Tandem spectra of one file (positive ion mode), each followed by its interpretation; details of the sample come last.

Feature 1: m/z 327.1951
[71.0495] 508 [C4H7O+], [75.0444] 2225 [C3H7O2+], [95.0858] 493 [C7H11+], [97.0647] 735 [C6H9O+], [111.0439] 1955 [C6H7O2+], [139.0390] 2856 [C7H7O3+], [145.0652] 674 [C10H9O+], [146.8475] 462, [153.0548] 1857 [C8H9O3+], [157.1008] 665 [C12H13+], [159.0806] 9999 [C11H11O+], [161.0948] 512, [172.9388] 609, [185.0966] 690 [C13H13O+], [229.8262] 472, [252.1508] 1109 [C18H20O+•], [267.1743] 2189 [C19H23O+], [310.6917] 524, [323.1021] 482, [327.1942] 8022 [C21H27O3+ (precursor)]
ID: Best ion formula, uncertain: C21H27O3+. Confidence 0.89. It comes off at 5.4 min.

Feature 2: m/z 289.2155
[97.0648] 9999 [C6H9O+], [109.0648] 6381 [C7H9O+], [253.1942] 790 [C19H25+], [271.2064] 621 [C19H27O+], [289.2157] 9433 [C19H29O2+ (precursor)]
ID: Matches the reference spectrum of Testosterone. Formula C19H28O2, ion [M+H]+, structure CC12CCC(=O)C=C1CCC1C2CCC2(C)C(O)CCC12. Class: Lipids and lipid-like molecules > Steroids and steroid derivatives. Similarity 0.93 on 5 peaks. It comes off at 4.9 min.

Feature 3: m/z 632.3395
[70.0654] 9999 [C4H8N+], [84.0445] 415 [C4H6NO+], [86.0965] 483 [C5H12N+], [98.0600] 5239 [C5H8NO+], [116.0706] 600 [C5H10NO2+], [126.0549] 6327 [C6H8NO2+], [130.0500] 638 [C5H8NO3+], [147.0763] 2470 [C5H11N2O3+], [167.1179] 1290 [C9H15N2O+], [195.1125] 2702 [C10H15N2O2+], [227.1023] 537 [C10H15N2O4+], [244.1290] 7070 [C10H18N3O4+], [245.1316] 408, [341.1818] 4985 [C15H25N4O5+], [438.2345] 3840 [C20H32N5O6+], [535.2886] 414 [C25H39N6O7+], [632.3391] 401 [C30H46N7O8+ (precursor)]
ID: Ion C30H46N7O8+, likely [M+H]+ of C30H45N7O8; structure open. Likely class: Polypeptides. Confidence 1.00. It comes off at 3.2 min.
Possible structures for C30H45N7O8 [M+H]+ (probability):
19% NC(=O)CCC(NC(=O)C1CCCN1C(=O)C1CCCN1C(=O)C1CCCN1C(=O)C1CCCN1C(=O)C1CCCN1)C(=O)O (in silico)
81% not listed

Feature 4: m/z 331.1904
[59.0495] 1108 [C3H7O+], [60.0449] 435, [67.0547] 461 [C5H7+], [71.0494] 930 [C4H7O+], [75.0443] 804 [C3H7O2+], [81.0335] 1615 [C5H5O+], [81.0701] 1428 [C6H9+], [85.0285] 482 [C4H5O2+], [95.0492] 1103 [C6H7O+], [99.0440] 2204 [C5H7O2+], [109.0282] 1629 [C6H5O2+], [111.0441] 850 [C6H7O2+], [113.0598] 1373 [C6H9O2+], [125.0596] 896 [C7H9O2+], [139.0388] 478 [C7H7O3+], [141.0544] 2383 [C7H9O3+], [145.0647] 483 [C10H9O+], [155.0705] 1565 [C8H11O3+], [159.1167] 460 [C12H15+], [171.0807] 1064 [C12H11O+], [203.1067] 9999 [C13H15O2+], [204.1094] 1013, [271.2052] 470, [313.1789] 740 [C20H25O3+], [313.2153] 923, [331.1897] 7406 [C20H27O4+ (precursor)]
ID: Ion formula C20H27O4+; adduct and structure open. Confidence 1.00. It comes off at 4.6 min.

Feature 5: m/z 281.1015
[67.0547] 804 [C5H7+], [69.0702] 590 [C5H9+], [71.0495] 630 [C4H7O+], [81.0337] 1752 [C5H5O+], [81.0700] 1354 [C6H9+], [85.0287] 594 [C4H5O2+], [91.0545] 885 [C7H7+], [95.0492] 873 [C6H7O+], [95.0856] 588 [C7H11+], [109.0285] 3789 [C6H5O2+], [111.0440] 1628 [C6H7O2+], [123.0443] 688 [C7H7O2+], [124.0519] 1772 [C7H8O2+•], [133.0646] 925 [C9H9O+], [139.0390] 9999 [C7H7O3+], [141.0549] 3120 [C7H9O3+], [147.0435] 799 [C9H7O2+], [149.0596] 608 [C9H9O2+], [151.0750] 581 [C9H11O2+], [161.0600] 1649 [C10H9O2+], [177.0545] 807 [C10H9O3+], [189.0548] 1642 [C11H9O3+], [203.0707] 825 [C12H11O3+], [207.0656] 603 [C11H11O4+], [217.0490] 697 [C12H9O4+], [219.0641] 686, [249.0755] 824 [C13H13O5+], [281.1013] 5092 [C14H17O6+ (precursor)]
ID: Best ion formula, uncertain: C14H17O6+. Confidence 0.56. It comes off at 5.3 min.

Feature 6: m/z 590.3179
[70.0655] 1289 [C4H8N+], [86.0965] 9291 [C5H12N+], [102.0551] 514 [C4H8NO2+], [120.0808] 9999 [C8H10N+], [173.1286] 1549 [C8H17N2O2+], [181.0613] 479 [C8H9N2O3+], [188.1430] 493 [C13H18N+], [199.0714] 1357 [C8H11N2O4+], [201.1234] 1202 [C9H17N2O3+], [215.1388] 609 [C10H19N2O3+], [217.0821] 503 [C8H13N2O5+], [233.1649] 3335 [C14H21N2O+], [243.1341] 1142 [C11H19N2O4+], [261.1599] 1633 [C15H21N2O2+], [301.2271] 455 [C19H29N2O+], [303.1697] 438 [C17H23N2O3+], [312.1547] 1787 [C14H22N3O5+], [330.1648] 1022 [C14H24N3O6+], [348.1930] 566
ID: Ion C29H44N5O8+, likely [M+H]+ of C29H43N5O8; structure open. Likely class: Carboxylic acids and derivatives. Confidence 0.98. It comes off at 3.7 min.

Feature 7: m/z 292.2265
[70.0655] 1720 [C4H8N+], [110.0179] 277, [123.1165] 357 [C9H15+], [137.0493] 389, [146.9959] 360, [274.2164] 1277 [C18H28NO+], [292.2267] 9999 [C18H30NO2+ (precursor)]
ID: Ion formula C18H30NO2+; adduct and structure open. Confidence 0.97. It comes off at 4.0 min.

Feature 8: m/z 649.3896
[70.0655] 9999 [C4H8N+], [72.0811] 640 [C4H10N+], [84.0445] 1471 [C4H6NO+], [84.0810] 583 [C5H10N+], [86.0964] 2203 [C5H12N+], [98.0602] 568 [C5H8NO+], [120.0807] 420 [C8H10N+], [126.0549] 591 [C6H8NO2+], [129.1021] 590 [C6H13N2O+], [136.0757] 422 [C8H10NO+], [350.2068] 610 [C18H28N3O4+], [403.2681] 2158, [449.2753] 523, [516.3519] 2732, [517.3593] 443, [649.3889] 5385 [C30H54N6NaO8+ (precursor)]
ID: Ion C30H54N6NaO8+, likely [M+Na]+ of C30H54N6O8; structure open. Another ion of the same compound would help confirm this. Confidence 0.93. It comes off at 3.1 min.

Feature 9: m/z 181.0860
[56.9653] 173, [57.0341] 194 [C3H5O+], [67.0547] 202 [C5H7+], [71.0496] 1058 [C4H7O+], [79.0544] 585 [C6H7+], [91.0544] 209 [C7H7+], [93.0700] 723 [C7H9+], [95.0856] 511 [C7H11+], [107.0489] 246 [C7H7O+], [107.0856] 720 [C8H11+], [109.0284] 169 [C6H5O2+], [113.0228] 167 [C5H5O3+], [116.9717] 281, [121.0285] 250 [C7H5O2+], [121.0647] 528 [C8H9O+], [121.1013] 739, [123.0808] 309 [C8H11O+], [135.0446] 252 [C8H7O2+], [135.0806] 812 [C9H11O+], [135.1169] 745, [139.0389] 1678 [C7H7O3+], [140.0687] 231, [149.0597] 300 [C9H9O2+], [153.0548] 1789 [C8H9O3+], [163.0753] 2746 [C10H11O2+], [163.1119] 792, [176.9807] 545, [181.0861] 9999 [C10H13O3+ (precursor)]
ID: Ion C10H13O3+, likely [M+H]+ of C10H12O3; structure open. Confidence 0.78. It comes off at 4.4 min.
Possible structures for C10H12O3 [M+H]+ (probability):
7% 1-(2,4-Dihydroxyphenyl)-1-butanone, CCCC(=O)c1ccc(O)cc1O
5% 4-hydroxy-6-[(E)-pent-1-enyl]pyran-2-one, CCCC=Cc1cc(O)cc(=O)o1
88% not listed

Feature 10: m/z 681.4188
[70.0654] 9823 [C4H8N+], [72.0811] 793 [C4H10N+], [86.0965] 3899 [C5H12N+], [159.0918] 566 [C10H11N2+], [183.1493] 6557 [C10H19N2O+], [185.1651] 809 [C10H21N2O+], [211.1441] 9999 [C11H19N2O2+], [251.1387] 3244 [C13H19N2O3+], [282.2175] 827 [C15H28N3O2+], [310.2120] 4895 [C16H28N3O3+], [364.2231] 2539 [C19H30N3O4+], [423.2968] 705, [463.2927] 1004 [C24H39N4O5+]
ID: Ion C33H57N6O9+, likely [M+H]+ of C33H56N6O9; structure open. Likely class: Carboxylic acids and derivatives. Confidence 0.94. It comes off at 4.2 min.

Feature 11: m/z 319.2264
[67.0545] 2683 [C5H7+], [69.0702] 1374 [C5H9+], [79.0544] 1546 [C6H7+], [81.0701] 5302 [C6H9+], [91.0543] 2846 [C7H7+], [91.9111] 1293, [93.0699] 3337 [C7H9+], [95.0856] 1572 [C7H11+], [105.0700] 1446 [C8H9+], [107.0491] 1066 [C7H7O+], [117.0701] 1265 [C9H9+], [119.0854] 1404 [C9H11+], [131.0860] 2798 [C10H11+], [133.1010] 1189 [C10H13+], [135.0804] 2749 [C9H11O+], [145.1011] 1288 [C11H13+], [147.0808] 1589 [C10H11O+], [149.0963] 1167 [C10H13O+], [157.1015] 1268 [C12H13+], [161.0956] 1112 [C11H13O+], [171.1174] 1472 [C13H15+], [191.1429] 1461 [C13H19O+], [199.1115] 1201, [217.1593] 2676 [C15H21O+], [273.2217] 1143 [C19H29O+], [283.2050] 4182 [C20H27O+], [301.2166] 9999 [C20H29O2+], [319.2261] 6869 [C20H31O3+ (precursor)]
ID: Ion formula C20H31O3+; adduct and structure open. Confidence 1.00. It comes off at 4.8 min.

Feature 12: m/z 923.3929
[70.0654] 8212 [C4H8N+], [115.0866] 407 [C5H11N2O+], [120.0807] 3493 [C8H10N+], [127.0865] 3591 [C6H11N2O+], [136.0757] 9999 [C8H10NO+], [137.0792] 404, [148.0752] 567 [C9H10NO+], [155.0815] 3269 [C7H11N2O2+], [177.1019] 761 [C10H13N2O+], [193.0971] 2223 [C10H13N2O2+], [205.0967] 944 [C11H13N2O2+], [221.0925] 1385 [C11H13N2O3+], [238.1204] 483, [278.1136] 731 [C13H16N3O4+], [279.1336] 4199 [C14H19N2O4+], [295.1437] 1806 [C18H19N2O2+], [311.1384] 749 [C18H19N2O3+], [323.1396] 1017 [C19H19N2O3+], [336.1551] 1909 [C16H22N3O5+], [380.1608] 449
ID: Ion formula C47H55N8O12+; adduct and structure open. Likely class: Polypeptides. Confidence 0.96. It comes off at 3.2 min.

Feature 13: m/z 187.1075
[55.0547] 587 [C4H7+], [72.0810] 9999 [C4H10N+], [82.0652] 1223 [C5H8N+], [88.0393] 965 [C3H6NO2+], [96.0807] 884 [C6H10N+], [98.0236] 1023 [C4H4NO2+], [99.0916] 677 [C5H11N2+], [124.0757] 825 [C7H10NO+], [127.0865] 4250 [C6H11N2O+], [128.0705] 1031 [C6H10NO2+], [142.0862] 7353 [C7H12NO2+], [169.0969] 568 [C8H13N2O2+], [170.0812] 592 [C8H12NO3+], [187.1077] 1661 [C8H15N2O3+ (precursor)]
ID: Ion formula C8H15N2O3+; adduct and structure open. Likely class: Carboxylic acids and derivatives. Confidence 0.99. It comes off at 3.2 min.

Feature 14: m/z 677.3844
[70.0655] 9999 [C4H8N+], [72.0812] 558 [C4H10N+], [84.0445] 1379 [C4H6NO+], [84.0808] 567 [C5H10N+], [86.0965] 1697 [C5H12N+], [120.0811] 569 [C8H10N+], [127.0864] 1348 [C6H11N2O+], [129.1022] 428 [C6H13N2O+], [237.1214] 680 [C10H18N2NaO3+], [251.1372] 1932 [C11H20N2NaO3+], [304.1982] 593 [C12H26N5O4+], [350.2054] 8110 [C16H29N3NaO4+], [351.2085] 564, [352.1475] 465, [403.2690] 691, [449.2734] 4624, [463.2914] 1697, [503.2831] 488, [562.3602] 2685 [C29H48N5O6+], [564.3015] 767, [677.3860] 5566 [C31H54N6NaO9+ (precursor)]
ID: Ion C31H54N6NaO9+, likely [M+Na]+ of C31H54N6O9; structure open. Another ion of the same compound would help confirm this. Confidence 0.93. It comes off at 3.6 min.

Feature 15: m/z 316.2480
[60.0812] 1138 [C3H10N+], [81.0337] 663, [85.0285] 9999 [C4H5O2+], [109.0282] 589, [141.0548] 824, [257.1748] 1105 [C14H25O4+], [316.2480] 3801 [C17H34NO4+ (precursor)]
ID: Lipid CAR 10:0 (C17H33NO4, [M+H]+), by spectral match. (acylcarnitine). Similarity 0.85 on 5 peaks. It comes off at 4.7 min.

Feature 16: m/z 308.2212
[110.0711] 908, [121.8845] 249, [136.0758] 391 [C8H10NO+], [186.1823] 217, [290.2120] 2680 [C18H28NO2+], [308.2214] 9999 [C18H30NO3+ (precursor)]
ID: Ion formula C18H30NO3+; adduct and structure open. Confidence 0.92. It comes off at 4.0 min.
Possible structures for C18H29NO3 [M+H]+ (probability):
24% O=C(O)CC1(CN2CC3(CCCCC3)CC2=O)CCCCC1
76% not listed

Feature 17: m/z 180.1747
[55.0547] 411 [C4H7+], [56.9653] 1122, [58.0657] 209 [C3H8N+], [67.0545] 319 [C5H7+], [69.0702] 294 [C5H9+], [79.0545] 303 [C6H7+], [81.0701] 1153 [C6H9+], [84.0808] 240 [C5H10N+], [93.0699] 876 [C7H9+], [95.0855] 851 [C7H11+], [96.0808] 498 [C6H10N+], [97.1014] 323 [C7H13+], [97.9912] 474, [107.0854] 811 [C8H11+], [109.0653] 260, [109.1011] 305 [C8H13+], [110.0962] 345 [C7H12N+], [116.0019] 350, [121.1009] 1236 [C9H13+], [123.0805] 244, [134.0126] 531, [140.0678] 266, [149.0601] 293, [153.0906] 208, [156.9695] 261, [163.1483] 833 [C12H19+], [174.9849] 479, [180.1746] 9999 [C12H22N+ (precursor)]
ID: Ion formula C12H22N+; adduct and structure open. May be an in-source fragment. Confidence 1.00. It comes off at 4.3 min.

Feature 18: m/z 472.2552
[70.0654] 9999 [C4H8N+], [84.0445] 478 [C4H6NO+], [86.0965] 3762 [C5H12N+], [115.0865] 1041 [C5H11N2O+], [120.0807] 2842 [C8H10N+], [127.0865] 2766 [C6H11N2O+], [136.0756] 967 [C8H10NO+], [143.1177] 796 [C7H15N2O+], [155.0815] 7782 [C7H11N2O2+], [172.1079] 3203 [C7H14N3O2+], [188.1434] 1125 [C13H18N+], [205.0967] 643 [C11H13N2O2+], [212.1027] 3064 [C9H14N3O3+], [229.1328] 773 [C14H17N2O+], [240.1706] 2142 [C12H22N3O2+], [245.1648] 1478 [C15H21N2O+], [268.1649] 496 [C13H22N3O3+], [273.1596] 1354 [C16H21N2O2+], [279.1806] 689 [C14H23N4O2+], [297.1914] 2529 [C14H25N4O3+], [314.1505] 714 [C17H20N3O3+], [325.1881] 509, [331.1759] 1478 [C17H23N4O3+], [359.1707] 1970 [C18H23N4O4+], [399.2391] 457 [C22H31N4O3+], [427.2313] 571, [444.2598] 2863 [C23H34N5O4+], [472.2571] 748 [C24H34N5O5+ (precursor)]
ID: Ion C24H34N5O5+, likely [M+H]+ of C24H33N5O5; structure open. Likely class: Carboxylic acids and derivatives. Confidence 0.99. It comes off at 3.3 min.
Possible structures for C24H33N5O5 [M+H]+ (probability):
8% CCC(C)C1NC(=O)CNC(=O)C2CCCN2C(=O)CNC(=O)C(Cc2ccccc2)NC1=O (in silico)
5% CC(C)CC1NC(=O)CNC(=O)C2CCCN2C(=O)CNC(=O)C(Cc2ccccc2)NC1=O (in silico)
87% not listed

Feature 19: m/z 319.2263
[55.0547] 415 [C4H7+], [81.0702] 610 [C6H9+], [83.0494] 565 [C5H7O+], [91.0545] 508 [C7H7+], [93.0698] 523 [C7H9+], [95.0856] 551 [C7H11+], [97.0647] 607 [C6H9O+], [101.0597] 2607 [C5H9O2+], [105.0699] 1318 [C8H9+], [107.0861] 449 [C8H11+], [111.0443] 2134 [C6H7O2+], [119.0858] 2666 [C9H11+], [125.0595] 925 [C7H9O2+], [129.0546] 1389 [C6H9O3+], [133.1012] 1468 [C10H13+], [139.0754] 1218 [C8H11O2+], [171.1171] 407 [C13H15+], [175.1483] 9999 [C13H19+], [189.1644] 1188 [C14H21+], [217.1583] 408 [C15H21O+], [283.2064] 520 [C20H27O+], [301.2159] 2563 [C20H29O2+], [319.2263] 3318 [C20H31O3+ (precursor)]
ID: Ion formula C20H31O3+; adduct and structure open. Confidence 1.00. It comes off at 5.5 min.

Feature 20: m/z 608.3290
[70.0655] 2069 [C4H8N+], [72.0810] 978 [C4H10N+], [86.0965] 9999 [C5H12N+], [102.0549] 424 [C4H8NO2+], [120.0808] 8935 [C8H10N+], [171.0764] 511 [C7H11N2O3+], [181.0609] 1372 [C8H9N2O3+], [189.0870] 644 [C7H13N2O4+], [199.0711] 2132 [C8H11N2O4+], [217.0826] 1001 [C8H13N2O5+], [233.1654] 1216 [C14H21N2O+], [261.1599] 452 [C15H21N2O2+], [266.1492] 480 [C13H20N3O3+], [279.1702] 2137 [C15H23N2O3+], [312.1546] 1614 [C14H22N3O5+], [330.1656] 1023 [C14H24N3O6+]
ID: Ion C29H46N5O9+, likely [M+H]+ of C29H45N5O9; structure open. Likely class: Polypeptides. Confidence 0.98. It comes off at 3.6 min.

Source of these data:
Species: Homo sapiens
Mass spectrometer: Q Exactive
Study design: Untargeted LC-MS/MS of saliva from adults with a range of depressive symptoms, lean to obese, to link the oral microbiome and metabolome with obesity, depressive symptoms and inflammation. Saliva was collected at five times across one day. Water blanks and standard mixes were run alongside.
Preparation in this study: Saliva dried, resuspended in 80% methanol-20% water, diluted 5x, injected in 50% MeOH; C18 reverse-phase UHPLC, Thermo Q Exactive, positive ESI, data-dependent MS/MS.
Time: 19:00 h
Material: saliva
Extract: 80% methanol
Dataset: SEED - Saliva Dataset
